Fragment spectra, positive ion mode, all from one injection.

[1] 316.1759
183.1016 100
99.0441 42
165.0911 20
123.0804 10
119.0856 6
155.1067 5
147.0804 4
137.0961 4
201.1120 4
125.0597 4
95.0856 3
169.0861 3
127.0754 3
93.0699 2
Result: Ion formula C15H26NO6+; adduct and structure open. Elutes at 319 s.

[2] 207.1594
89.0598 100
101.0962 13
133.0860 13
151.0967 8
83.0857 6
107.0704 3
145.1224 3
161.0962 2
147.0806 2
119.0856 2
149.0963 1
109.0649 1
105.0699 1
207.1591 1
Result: C10H22O4, seen as [M+H]+; assigned to Triethylene glycol monobutyl ether, CCCCOCCOCCOCCO. Class: Organooxygen compounds. Elutes at 319 s.
Structure candidates for C10H22O4 [M+H]+, most likely first: Triethylene glycol monobutyl ether, CCCCOCCOCCOCCO (98%); none of these (2%)

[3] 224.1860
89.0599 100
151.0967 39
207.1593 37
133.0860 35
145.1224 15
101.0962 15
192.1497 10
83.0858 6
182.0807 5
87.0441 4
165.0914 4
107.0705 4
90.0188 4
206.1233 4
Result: Peaks explained: 207.1593 C10H23O4+, 151.0967 C6H15O4+, 145.1224 C8H17O2+, 101.0962 C6H13O+, 89.0599 C4H9O2+, 83.0858 C6H11+. C10H22O4, seen as [M+NH4]+; assigned to Triethylene glycol monobutyl ether, CCCCOCCOCCOCCO. Class: Organooxygen compounds. Elutes at 321 s.
Structure candidates for C10H22O4 [M+NH4]+, most likely first: Triethylene glycol monobutyl ether, CCCCOCCOCCOCCO (93%); none of these (7%)

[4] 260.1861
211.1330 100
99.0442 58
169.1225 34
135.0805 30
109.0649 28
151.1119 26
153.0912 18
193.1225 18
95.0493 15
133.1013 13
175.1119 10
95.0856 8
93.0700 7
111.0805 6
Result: Peaks explained: 211.1330 C12H19O3+, 169.1225 C10H17O2+, 109.0649 C7H9O+, 99.0442 C5H7O2+. Ion formula C13H26NO4+; adduct and structure open. Elutes at 323 s.

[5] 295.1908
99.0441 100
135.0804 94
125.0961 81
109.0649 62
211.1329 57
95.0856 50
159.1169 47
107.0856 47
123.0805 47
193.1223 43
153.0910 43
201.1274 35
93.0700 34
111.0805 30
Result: Peaks explained: 211.1329 C12H19O3+, 159.1169 C12H15+, 125.0961 C8H13O+, 109.0649 C7H9O+, 99.0441 C5H7O2+, 95.0856 C7H11+. Ion formula C17H27O4+; adduct and structure open. Elutes at 326 s.

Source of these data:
Source given for the study: environmental samples
Instrument: Q Exactive
Preparation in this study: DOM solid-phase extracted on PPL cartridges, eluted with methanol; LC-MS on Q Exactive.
Sample metadata: material: seawater dissolved organic matter (PPL extract); setting: water depth 25 m; extract: PPL solid-phase extraction, methanol
Data set: DOM - Patagonia Fjord
Accession: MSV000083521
